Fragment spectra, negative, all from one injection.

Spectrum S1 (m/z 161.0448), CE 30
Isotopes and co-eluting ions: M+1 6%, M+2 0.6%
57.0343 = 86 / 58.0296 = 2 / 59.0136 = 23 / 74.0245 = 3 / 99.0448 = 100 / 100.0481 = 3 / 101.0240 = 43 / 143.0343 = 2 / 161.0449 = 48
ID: Neutral formula C6H10O5 ([M-H]-); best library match Meglutol, SMILES CC(O)(CC(=O)O)CC(=O)O. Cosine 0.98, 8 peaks. Retention time: 0.4 min.
Assigned peaks: 161.0449 C6H9O5- precursor; 101.0240 C4H5O3- (piece *C(C)(O)CC(=O)O); 99.0448 C5H7O2-; 59.0136 C2H3O2- acetate or sugar cross-ring ion; 57.0343 C3H5O-

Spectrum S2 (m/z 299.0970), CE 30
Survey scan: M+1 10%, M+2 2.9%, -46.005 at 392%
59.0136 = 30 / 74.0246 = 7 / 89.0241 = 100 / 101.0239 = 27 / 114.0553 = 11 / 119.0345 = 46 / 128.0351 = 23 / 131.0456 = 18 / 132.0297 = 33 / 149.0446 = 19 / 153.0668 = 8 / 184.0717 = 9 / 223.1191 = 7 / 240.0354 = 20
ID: Composition C10H19O10-; not identified further. (p = 0.91). Retention time: 0.4 min.
Assigned peaks: 149.0446 C5H9O5-; 119.0345 C4H7O4-; 101.0239 C4H5O3-; 89.0241 C3H5O3-; 59.0136 C2H3O2-

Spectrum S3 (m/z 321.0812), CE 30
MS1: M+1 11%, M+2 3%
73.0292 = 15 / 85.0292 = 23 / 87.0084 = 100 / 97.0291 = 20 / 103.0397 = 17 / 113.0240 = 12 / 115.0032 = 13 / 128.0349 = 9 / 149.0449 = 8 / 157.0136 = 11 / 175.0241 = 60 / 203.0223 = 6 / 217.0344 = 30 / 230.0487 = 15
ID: Ion C12H17O10-, likely [M-H]- of C12H18O10; structure open. (p = 0.96). Retention time: 0.4 min.
Assigned peaks: 217.0344 C8H9O7-; 175.0241 C6H7O6-; 157.0136 C6H5O5-; 149.0449 C5H9O5-; 115.0032 C4H3O4-; 113.0240 C5H5O3-; 103.0397 C4H7O3-; 97.0291 C5H5O2-; 87.0084 C3H3O3-; 85.0292 C4H5O2-; 73.0292 C3H5O2-
Chance of each structure for C12H18O10 [M-H]-: Lepidimoic acid, CC1OC(O)C(OC2OC(C(=O)O)=CC(O)C2O)C(O)C1O, p=0.18; CC(O)C(O)C(O)C(C=O)OC1OC(C(=O)O)=CC(O)C1O, p=0.06; CC(O)C1OC(O)C(OC2OC(C(=O)O)=CC(O)C2O)C1O, p=0.06; O=C1OC(C(O)CO)C(O)=C1OC1OC(CO)C(O)CC1O, p=0.03; none of these, p=0.67

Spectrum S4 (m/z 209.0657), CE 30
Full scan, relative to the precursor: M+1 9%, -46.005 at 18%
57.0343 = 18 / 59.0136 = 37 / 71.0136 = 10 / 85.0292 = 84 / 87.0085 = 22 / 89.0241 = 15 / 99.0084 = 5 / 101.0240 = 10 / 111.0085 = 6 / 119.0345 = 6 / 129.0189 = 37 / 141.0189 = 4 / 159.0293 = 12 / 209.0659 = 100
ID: Composition C7H13O7-; not identified further. (p = 1.00). Retention time: 0.4 min.
Assigned peaks: 209.0659 C7H13O7- precursor; 159.0293 C6H7O5-; 141.0189 C6H5O4-; 129.0189 C5H5O4-; 119.0345 C4H7O4-; 111.0085 C5H3O3-; 101.0240 C4H5O3-; 99.0084 C4H3O3-; 89.0241 C3H5O3-; 87.0085 C3H3O3-; 85.0292 C4H5O2-; 71.0136 C3H3O2-; 59.0136 C2H3O2-; 57.0343 C3H5O-

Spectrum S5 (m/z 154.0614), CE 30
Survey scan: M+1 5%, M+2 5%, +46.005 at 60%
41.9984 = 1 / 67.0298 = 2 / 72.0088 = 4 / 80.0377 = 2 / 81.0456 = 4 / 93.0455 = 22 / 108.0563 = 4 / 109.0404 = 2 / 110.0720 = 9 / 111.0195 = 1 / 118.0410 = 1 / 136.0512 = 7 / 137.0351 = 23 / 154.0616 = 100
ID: Neutral formula C6H9N3O2 ([M-H]-); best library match histidine, SMILES NC(Cc1cnc[nH]1)C(=O)O. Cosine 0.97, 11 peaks. Retention time: 0.4 min.
Assigned peaks: 154.0616 C6H8N3O2- precursor; 137.0351 C6H5N2O2-; 136.0512 C6H6N3O-; 110.0720 C5H8N3-; 109.0404 C5H5N2O-; 108.0563 C5H6N3-; 93.0455 C5H5N2-; 81.0456 C4H5N2- (piece *Cc1cnc[nH]1); 80.0377 C4H4N2-•; 72.0088 C2H2NO2-; 67.0298 C3H3N2-; 41.9984 CNO-

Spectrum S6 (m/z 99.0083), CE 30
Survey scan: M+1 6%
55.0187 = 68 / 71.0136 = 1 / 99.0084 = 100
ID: Ion C4H3O3-, likely [M-H]- of C4H4O3; structure open. (p = 0.96). Retention time: 0.4 min.
Assigned peaks: 99.0084 C4H3O3- precursor; 55.0187 C3H3O-
Chance of each structure for C4H4O3 [M-H]-: Succinic anhydride, O=C1CCC(=O)O1, p=0.23; 2-hydroxybuta-2,3-dienoic acid, C=C=C(O)C(=O)O, p=0.05; none of these, p=0.72

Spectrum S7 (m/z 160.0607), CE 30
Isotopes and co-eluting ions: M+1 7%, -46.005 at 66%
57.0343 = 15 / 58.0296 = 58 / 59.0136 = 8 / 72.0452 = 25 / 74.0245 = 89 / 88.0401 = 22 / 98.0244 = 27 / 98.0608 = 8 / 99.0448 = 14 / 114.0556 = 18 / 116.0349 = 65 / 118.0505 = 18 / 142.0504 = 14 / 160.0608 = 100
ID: Composition C6H10NO4-; not identified further. (p = 1.00). Retention time: 0.4 min.
Assigned peaks: 160.0608 C6H10NO4- precursor; 142.0504 C6H8NO3-; 118.0505 C4H8NO3-; 116.0349 C4H6NO3-; 114.0556 C5H8NO2-; 99.0448 C5H7O2-; 98.0608 C5H8NO-; 98.0244 C4H4NO2-; 88.0401 C3H6NO2-; 74.0245 C2H4NO2-; 72.0452 C3H6NO-; 59.0136 C2H3O2-; 58.0296 C2H4NO-; 57.0343 C3H5O-

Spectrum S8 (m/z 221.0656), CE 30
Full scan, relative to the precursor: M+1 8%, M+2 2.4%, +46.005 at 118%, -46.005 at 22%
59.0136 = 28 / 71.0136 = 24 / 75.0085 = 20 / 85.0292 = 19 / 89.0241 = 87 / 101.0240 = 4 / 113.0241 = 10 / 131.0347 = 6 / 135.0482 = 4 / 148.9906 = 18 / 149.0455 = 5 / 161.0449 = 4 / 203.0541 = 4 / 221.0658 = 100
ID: Level 3: related to the [M-H-H2O]- ion of Gluconic acid, O=C(O)C(O)C(O)C(O)C(O)CO, with +C2H4O (+44.0262 Da). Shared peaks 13, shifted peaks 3. Ion formula C8H13O7-. The scaffold is a hypothesis. Retention time: 0.4 min.
Assigned peaks: 221.0658 C8H13O7- precursor; 161.0449 C6H9O5-; 149.0455 C5H9O5-; 131.0347 C5H7O4-; 113.0241 C5H5O3-; 101.0240 C4H5O3-; 89.0241 C3H5O3-; 85.0292 C4H5O2-; 75.0085 C2H3O3-; 71.0136 C3H3O2-; 59.0136 C2H3O2-

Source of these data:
Source: Medicago sativa (alfalfa silage)
MS platform: Thermo Orbitrap Exploris 120
This injection: treatment: Lactiplantibacillus plantarum BX62 inoculation; method: negative mode; material: alfalfa silage; sample source: BX62 Silage; factor: BX62 inoculation; chromatography: Reversed phase; Phenomenex Kinetex HILIC (50 x 2.1 mm, 2.6 μm)
Study: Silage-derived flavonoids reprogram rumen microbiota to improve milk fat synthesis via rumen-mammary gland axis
